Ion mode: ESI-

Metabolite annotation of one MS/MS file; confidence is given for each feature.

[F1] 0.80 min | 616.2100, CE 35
290.0878 100 C11H16NO8-
291.0912 7
314.9053 6
503.8746 24
517.8259 7
517.8709 6
518.0203 8
580.7364 12
598.6745 26
598.7452 18
Annotation: Ion C23H38NO18-, likely [M-H]- of C23H39NO18; structure open.

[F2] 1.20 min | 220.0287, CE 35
82.0658 15 C5H8N-
86.0242 11 C3H4NO2-
114.0378 42 C5H8NS-
114.0555 6 C5H8NO2-
114.9854 7 C4H3O2S-
124.0400 8 C6H6NO2- (CH4O3S lost)
126.0555 17 C6H8NO2- (CH2O3S lost)
132.0484 10 C5H10NOS- (C2O4 lost)
176.0382 100 C6H10NO3S- (CO2 lost)
176.8604 11
Annotation: Ion C7H10NO5S-, likely [M-H]- of C7H11NO5S; structure open. Class: Carboxylic acids and derivatives.
Candidates for C7H11NO5S [M-H]-, with the chance of each: 1-oxo-1,4-thiazepane-3,5-dicarboxylic acid, O=C(O)C1CCS(=O)CC(C(=O)O)N1 (46%); something else (54%)

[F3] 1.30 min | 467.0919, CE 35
239.0671 3
296.0885 22
314.0991 35
315.1024 3
328.0605 6 C12H14N3O6S-
346.0711 100 C12H16N3O7S-
347.0740 10
348.0866 16 C12H18N3O7S-
380.0589 7 C12H18N3O7S2- (C3H5NO2 lost)
449.0803 8 C15H21N4O8S2- (H2O lost)
Annotation: Ion C15H23N4O9S2-, likely [M-H]- of C15H24N4O9S2; structure open.

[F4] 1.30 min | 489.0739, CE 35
318.0704 12
336.0812 18
356.8998 8
368.0530 100 C12H15N3NaO7S-
369.0563 11
370.0685 13 C12H17N3NaO7S-
400.8895 6
402.0407 4 C12H17N3NaO7S2- (C3H5NO2 lost)
Annotation: Ion C15H22N4NaO9S2-, likely [M+Na-2H]- of C15H24N4O9S2; structure open. This ion alone may not settle the call.

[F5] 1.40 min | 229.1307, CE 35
87.0085 4 C3H3O3-
145.0979 4
152.9955 5
158.9341 6
169.0138 4
170.0931 6 C7H12N3O2- (C2H5NO lost)
187.1084 100 C8H15N2O3- (CH2N2 lost)
187.1194 74 C7H15N4O2- (C2H2O lost)
188.1118 5
212.1037 63 C9H14N3O3- (NH3 lost)
Annotation: Ion C9H17N4O3-, likely [M-H]- of C9H18N4O3; structure open. Class: Carboxylic acids and derivatives.
Candidates for C9H18N4O3 [M-H]-, with the chance of each: 2-acetamido-6-(diaminomethylideneamino)hexanoic acid, CC(=O)NC(CCCCN=C(N)N)C(=O)O (21%); CC(=O)N(C)C(CCCN=C(N)N)C(=O)O (8%); something else (71%)

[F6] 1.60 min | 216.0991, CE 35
173.0924 100 C7H13N2O3- (HNCO lost)
174.0962 4
199.0721 2
Annotation: Ion C8H14N3O4-, likely [M-H]- of C8H15N3O4; structure open.
Candidates for C8H15N3O4 [M-H]-, with the chance of each: Acetylcitrulline, CC(=O)NC(CCCNC(N)=O)C(=O)O (32%); something else (68%)

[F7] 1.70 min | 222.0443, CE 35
63.9621 10
78.9856 100 CH3O2S-
98.0608 5 C5H8NO-
129.0189 2
142.0506 5 C6H8NO3- (CH4O2S lost)
152.9172 3
158.0456 2
180.0333 42 C5H10NO4S- (C2H2O lost)
Annotation: Ion C7H12NO5S-, likely [M-H]- of C7H13NO5S; structure open. Class: Carboxylic acids and derivatives.
Candidates for C7H13NO5S [M-H]-, with the chance of each: N-acetyl-methionine sulfone, CC(=O)NC(CCS(C)(=O)=O)C(=O)O (45%); something else (55%)

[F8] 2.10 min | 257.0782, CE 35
152.0224 10
167.0458 100 C7H7N2O3- (C3H6O3 lost)
168.0493 6
209.0565 5 C9H9N2O4- (CH4O2 lost)
242.0543 2
Annotation: Ion C10H13N2O6-, likely [M-H]- of C10H14N2O6; structure open.

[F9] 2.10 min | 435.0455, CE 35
175.0242 3
254.9812 100 C6H7O9S-
255.9845 5
259.0122 7 C6H11O9S-
355.0877 71 C12H19O12- (SO3 lost)
356.0911 8
Annotation: Ion C12H19O15S-, likely [M-H]- of C12H20O15S; structure open.

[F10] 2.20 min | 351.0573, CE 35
115.0033 9 C4H3O4-
175.0243 100 C6H7O6-
193.0347 6 C6H9O7-
230.0488 20
231.0528 11
232.0278 29
232.0442 6
252.8422 43
291.0353 47 C10H11O10- (C2H4O2 lost)
333.0460 12 C12H13O11- (H2O lost)
Annotation: Ion formula C12H15O12-; adduct and structure open.

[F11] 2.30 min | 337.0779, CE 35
113.0238 3
175.0240 2
193.0348 10 C6H9O7-
236.0770 3
246.8942 4
266.9643 6
269.0773 7
277.0560 100 C10H13O9- (C2H4O2 lost)
278.0593 9
319.0669 5 C12H15O10- (H2O lost)
Annotation: Ion formula C12H17O11-; adduct and structure open.

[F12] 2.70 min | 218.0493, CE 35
70.9959 10 C3H3S-
79.9571 7
84.0452 7 C4H6NO-
89.0064 100 C3H5OS-
96.9598 8 HO4S-
116.0173 7 C4H6NOS-
127.8699 6
160.8417 9
173.9174 13
177.0098 13
Annotation: Ion C8H12NO4S-, likely [M-H]- of C8H13NO4S; structure open. Class: Carboxylic acids and derivatives.
Candidates for C8H13NO4S [M-H]-, with the chance of each: CC(=O)NC(CSC=CCO)C(=O)O (in silico) (10%); N-acetyl-S-(1Z)-propenyl-cysteine-sulfoxide, CC=CS(=O)CC(NC(C)=O)C(=O)O (9%); something else (81%)

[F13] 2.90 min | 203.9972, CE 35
96.9598 18 HO4S-
124.0401 100 C6H6NO2- (SO3 lost)
125.0433 3
173.9863 14 C5H4NO4S- (CH2O lost)
Annotation: Ion C6H6NO5S-, likely [M-H]- of C6H7NO5S; structure open. Class: Organic sulfuric acids and derivatives.
Candidates for C6H7NO5S [M-H]-, with the chance of each: (3-amino-5-hydroxyphenyl) hydrogen sulfate, Nc1cc(O)cc(OS(=O)(=O)O)c1 (13%); (5-amino-2-hydroxyphenyl) hydrogen sulfate, Nc1ccc(O)c(OS(=O)(=O)O)c1 (10%); (2-amino-3-hydroxyphenyl) hydrogen sulfate, Nc1c(O)cccc1OS(=O)(=O)O (6%); something else (71%)

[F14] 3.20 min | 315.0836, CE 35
137.0351 65 C6H5N2O2-
138.0384 3
139.0508 4 C6H7N2O2-
269.0776 100 C11H13N2O6- (CH2O2 lost)
270.0815 9
270.9508 3
Annotation: Ion formula C12H15N2O8-; adduct and structure open.

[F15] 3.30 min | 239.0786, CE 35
95.0131 3
110.0239 3
125.0464 100 C4H5N4O-
126.0496 3
128.0349 10 C5H6NO3-
144.9450 7
167.0569 3
181.0725 3
184.9377 9
221.0677 4
Annotation: Ion C9H11N4O4-, likely [M-H]- of C9H12N4O4; structure open.

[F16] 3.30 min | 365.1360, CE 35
245.0929 100 C13H13N2O3-
246.0963 13
Annotation: Ion C17H21N2O7-, likely [M-H]- of C17H22N2O7; structure open.
Candidates for C17H22N2O7 [M-H]-, with the chance of each: Tryptophan 2-C-mannoside, NC(Cc1c(C2OC(CO)C(O)C(O)C2O)[nH]c2ccccc12)C(=O)O (24%); O=CC(NC(Cc1c[nH]c2ccccc12)C(=O)O)C(O)C(O)C(O)CO (in silico) (6%); O=C(NCCc1c[nH]c2ccccc12)C(=O)C(O)C(O)C(O)C(O)CO (in silico) (4%); something else (66%)

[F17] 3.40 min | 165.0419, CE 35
82.0294 24 C4H4NO- (C2HN3O lost)
83.0327 2
96.9596 39
108.0203 100 C4H2N3O- (C2H3NO lost)
122.0354 5 C5H4N3O- (HNCO lost)
126.0310 29 C4H4N3O2- (C2HN lost)
147.0445 9
150.0176 8
150.0316 3
Annotation: Ion C6H5N4O2-, likely [M-H]- of C6H6N4O2; structure open.
Candidates for C6H6N4O2 [M-H]-, with the chance of each: 1-Methylxanthine, Cn1c(=O)[nH]c2nc[nH]c2c1=O (44%); 7-Methyl-6,8-dioxypurin, Cn1c(=O)[nH]c2nc[nH]c(=O)c21 (8%); 9-methyl-6,7,8,9-tetrahydro-1H-purine-6,8-dione, Cn1c(=O)[nH]c2c(=O)[nH]cnc21 (6%); something else (42%)

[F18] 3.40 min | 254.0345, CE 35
124.0069 100 C2H6NO3S-
124.9909 2
197.0452 3
225.0514 4
236.0232 3
Annotation: Ion C7H12NO7S-, likely [M-H]- of C7H13NO7S; structure open.
Candidates for C7H13NO7S [M-H]-, with the chance of each: O=C(O)CCC(O)C(=O)NCCS(=O)(=O)O (in silico) (8%); 2-(2-sulfoethylamino)pentanedioic acid, O=C(O)CCC(NCCS(=O)(=O)O)C(=O)O (3%); something else (89%)

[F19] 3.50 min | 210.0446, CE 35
96.9597 3
118.9417 3
124.0070 100 C2H6NO3S- (C4H6O2 lost)
166.0176 38 C4H8NO4S- (C2H4O lost)
Annotation: Ion C6H12NO5S-, likely [M-H]- of C6H13NO5S; structure open.
Candidates for C6H13NO5S [M-H]-, with the chance of each: 2-(3-hydroxybutanoylamino)ethanesulfonic acid, CC(O)CC(=O)NCCS(=O)(=O)O (in silico) (15%); something else (85%)

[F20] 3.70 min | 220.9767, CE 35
80.9648 3
96.9597 90 HO4S-
98.9555 4
118.0130 5
141.0190 100 C6H5O4- (SO3 lost)
142.0223 5
148.9545 21 C3HO5S- (C3H4O2 lost)
179.0055 6
190.9653 40 C5H3O6S- (CH2O lost)
203.0018 4
Annotation: Ion C6H5O7S-, likely [M-H]- of C6H6O7S; structure open.

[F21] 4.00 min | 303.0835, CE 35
125.0351 100 C5H5N2O2-
126.0385 4
240.0511 3
241.0461 4
248.9237 7
257.0775 51 C10H13N2O6- (CH2O2 lost)
258.0815 3
258.9907 3
259.0819 9
284.1245 3
Annotation: Ion formula C11H15N2O8-; adduct and structure open.

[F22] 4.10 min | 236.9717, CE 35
84.0451 5
96.9597 73 HO4S-
127.0032 4 C5H3O4-
154.9982 15
156.8945 10
157.0139 100 C6H5O5- (SO3 lost)
158.0171 6
173.0087 6 C6H5O6- (O2S lost)
193.8980 9
206.9603 3
Annotation: Ion C6H5O8S-, likely [M-H]- of C6H6O8S; structure open.

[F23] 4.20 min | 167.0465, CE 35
100.0036 24 C3H2NO3- (C4H5N lost)
123.0559 100 C6H7N2O- (CO2 lost)
124.0400 3
124.0593 3
Annotation: Ion C7H7N2O3-, likely [M-H]- of C7H8N2O3; structure open.
Candidates for C7H8N2O3 [M-H]-, with the chance of each: 2-amino-3-oxo-3-(1H-pyrrol-2-yl)propanoic acid, NC(C(=O)O)C(=O)c1ccc[nH]1 (8%); O=C(O)CNC(=O)C1=NCC=C1 (in silico) (5%); 2-[(4R)-4-methyl-3-oxo-4H-pyridazin-6-yl]acetic acid, CC1C=C(CC(=O)O)N=NC1=O (3%); something else (84%)

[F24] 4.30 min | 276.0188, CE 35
96.9596 4
134.0369 4
162.0226 7 C5H8NO3S-
196.0611 100 C9H10NO4- (SO3 lost)
197.0647 8
215.0016 32 C8H7O5S- (CH3NO2 lost)
230.9966 17 C8H7O6S- (CH3NO lost)
233.1546 4
258.0076 5 C9H8NO6S- (H2O lost)
258.9915 10 C9H7O7S- (NH3 lost)
Annotation: Ion C9H10NO7S-, likely [M-H]- of C9H11NO7S; structure open.
Candidates for C9H11NO7S [M-H]-, with the chance of each: DOPA sulfate, NC(Cc1ccc(O)c(OS(=O)(=O)O)c1)C(=O)O (10%); something else (90%)

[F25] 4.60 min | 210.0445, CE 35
80.9646 3
106.9804 13 C2H3O3S-
124.0070 100 C2H6NO3S- (C4H6O2 lost)
152.0019 100 C3H6NO4S- (C3H6O lost)
183.0882 3
Annotation: Ion C6H12NO5S-, likely [M-H]- of C6H13NO5S; structure open. Class: Organic sulfonic acids and derivatives.
Candidates for C6H13NO5S [M-H]-, with the chance of each: 2-(2-hydroxybutanoylamino)ethanesulfonic acid, CCC(O)C(=O)NCCS(=O)(=O)O (in silico) (5%); CC(C)(O)C(=O)NCCS(=O)(=O)O (in silico) (5%); something else (90%)

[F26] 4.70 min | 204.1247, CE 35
71.0499 100 C4H7O-
74.0607 8 C3H8NO-
99.0448 17 C5H7O2-
102.0557 84 C4H8NO2-
125.0241 11
126.0920 20 C7H12NO- (C2H6O3 lost)
129.0554 9 C6H9O3- (C3H9NO lost)
156.1027 10 C8H14NO2- (CH4O2 lost)
174.1133 11 C8H16NO3- (CH2O lost)
176.8978 10
Annotation: Ion C9H18NO4-, likely [M-H]- of C9H19NO4; structure open.
Candidates for C9H19NO4 [M-H]-, with the chance of each: Dexpanthenol, CC(C)(CO)C(O)C(=O)NCCCO (30%); 2,4-dihydroxy-2-(3-hydroxypropylamino)-3,3-dimethylbutanal, CC(C)(CO)C(O)(C=O)NCCCO (10%); 2,4-dihydroxy-N-(3-hydroxypropyl)-2,3-dimethylbutanamide, CC(CO)C(C)(O)C(=O)NCCCO (9%); something else (51%)

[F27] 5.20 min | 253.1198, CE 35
94.0295 18 C5H4NO-
124.0400 100 C6H6NO2-
125.0433 5
128.0713 11 C6H10NO2-
172.8854 12
223.1084 37 C11H15N2O3- (CH2O lost)
224.1121 3
Annotation: Ion C12H17N2O4-, likely [M-H]- of C12H18N2O4; structure open.
Candidates for C12H18N2O4 [M-H]-, with the chance of each: pyrraline, NC(CCCCn1c(C=O)ccc1CO)C(=O)O (23%); Pyridosine, Cc1cc(=O)c(O)cn1CCCCC(N)C(=O)O (6%); NC(CCCC[n+]1cc([O-])cc(CO)c1)C(=O)O (3%); CCCCC(Nn1c(C=O)ccc1CO)C(=O)O (3%); something else (65%)

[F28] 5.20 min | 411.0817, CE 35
150.0557 10 C8H8NO2-
194.0455 85 C9H8NO4-
195.0490 6
216.0274 100 C9H7NNaO4-
216.8966 11
217.0309 6
254.8560 4
348.9086 5
353.0093 3
365.9269 6
Annotation: Ion formula C18H16N2NaO8-; adduct and structure open. This ion alone may not settle the call.

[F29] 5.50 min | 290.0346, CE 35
149.0603 5 C9H9O2-
210.0768 61 C10H12NO4- (SO3 lost)
211.0804 5
216.0095 4
222.9915 7 C6H7O7S- (C4H5N lost)
229.0173 100 C9H9O5S- (CH3NO2 lost)
230.0207 7
245.0123 42 C9H9O6S- (CH3NO lost)
246.0158 3
273.0072 6 C10H9O7S- (NH3 lost)
Annotation: Ion C10H12NO7S-, likely [M-H]- of C10H13NO7S; structure open. Class: Carboxylic acids and derivatives.

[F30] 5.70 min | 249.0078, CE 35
96.9597 10 HO4S-
109.0291 5 C6H5O2-
137.0240 4 C7H5O3-
151.0397 88 C8H7O3- (H2O4S lost)
152.0430 8
168.8897 25
169.0503 100 C8H9O4- (SO3 lost)
170.0536 8
188.9860 69 C6H5O5S- (C2H4O2 lost)
230.9967 8 C8H7O6S- (H2O lost)
Annotation: Ion formula C8H9O7S-; adduct and structure open. Class: Organic sulfuric acids and derivatives.

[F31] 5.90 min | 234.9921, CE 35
96.9597 75 HO4S-
111.0083 4 C5H3O3-
145.9303 5
152.9172 20
155.0346 100 C7H7O4- (SO3 lost)
156.0379 6
162.8930 2
163.8874 2
190.9382 4
190.9653 48 C5H3O6S- (C2H4O lost)
Annotation: Ion C7H7O7S-, likely [M-H]- of C7H8O7S; structure open.

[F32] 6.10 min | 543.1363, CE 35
193.0502 25 C10H9O4-
194.0535 2
367.1029 100 C17H19O9-
368.1063 11
369.0821 10 C16H17O10-
462.7071 3
463.6990 4
496.9321 2
Annotation: Ion C23H27O15-, likely [M-H]- of C23H28O15; structure open.

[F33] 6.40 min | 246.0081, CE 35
164.0351 3
166.0506 100 C8H8NO3- (SO3 lost)
167.0346 6 C8H7O4- (HNO2S lost)
167.0539 6
Annotation: Ion C8H8NO6S-, likely [M-H]- of C8H9NO6S; structure open.
Candidates for C8H9NO6S [M-H]-, with the chance of each: [5-(2-aminoacetyl)-2-hydroxyphenyl] hydrogen sulfate, NCC(=O)c1ccc(O)c(OS(=O)(=O)O)c1 (16%); something else (84%)

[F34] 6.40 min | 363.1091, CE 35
121.0290 10 C7H5O2-
181.0501 100 C9H9O4-
182.0534 14
316.9649 5
Annotation: Ion formula C18H19O8-; adduct and structure open.

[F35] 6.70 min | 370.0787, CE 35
113.0241 4 C5H5O3-
150.0557 12 C8H8NO2-
175.0245 4 C6H7O6-
194.0455 100 C9H8NO4-
195.0489 8
272.8288 14
287.8311 7
289.8262 13
Annotation: Ion C15H16NO10-, likely [M-H]- of C15H17NO10; structure open.
Candidates for C15H17NO10 [M-H]-, with the chance of each: O=C(O)CNC(=O)c1ccccc1OC1OC(C(=O)O)C(O)C(O)C1O (13%); O=C(O)CNC(=O)c1cccc(OC2OC(C(=O)O)C(O)C(O)C2O)c1 (6%); O=C(O)CNC(=O)c1ccc(OC2OC(C(=O)O)C(O)C(O)C2O)cc1 (in silico) (5%); something else (76%)

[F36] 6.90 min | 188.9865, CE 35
80.9653 100 HO3S-
110.0307 35
125.0219 9
127.0738 4
138.9680 3
Annotation: Ion C6H5O5S-, likely [M-H]- of C6H6O5S; structure open.
Candidates for C6H6O5S [M-H]-, with the chance of each: Dobesilic acid, O=S(=O)(O)c1cc(O)ccc1O (28%); Quinol sulfate, O=S(=O)(O)Oc1ccc(O)cc1 (9%); Pyrocatechol sulfate, O=S(=O)(O)Oc1ccccc1O (4%); 1-hydroxy-6-oxocyclohexa-2,4-diene-1-sulfonic acid, O=C1C=CC=CC1(O)S(=O)(=O)O (4%); something else (55%)

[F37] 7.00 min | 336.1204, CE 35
301.0828 6 C15H13N2O5- (H2O + NH3 lost)
318.1092 100 C15H16N3O5- (H2O lost)
319.1125 15
Annotation: Ion C15H18N3O6-, likely [M-H]- of C15H19N3O6; structure open.
Candidates for C15H19N3O6 [M-H]-, with the chance of each: Asp-Gly-Phe, NC(CC(=O)O)C(=O)NCC(=O)NC(Cc1ccccc1)C(=O)O (16%); Asp-Phe-Gly, NC(CC(=O)O)C(=O)NC(Cc1ccccc1)C(=O)NCC(=O)O (12%); CC(NC(CCC(N)=O)C(=O)O)C(=O)Nc1ccccc1C(=O)O (4%); something else (68%)

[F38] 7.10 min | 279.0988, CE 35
232.8740 6
261.0878 100 C13H13N2O4- (H2O lost)
262.0913 11
Annotation: Ion formula C13H15N2O5-; adduct and structure open.
Candidates for C13H16N2O5 [M-H]-, with the chance of each: Fumisoquin A, NC1CC(O)C2C(O)c3ccc(O)c(O)c3CN2C1=O (18%); something else (82%)
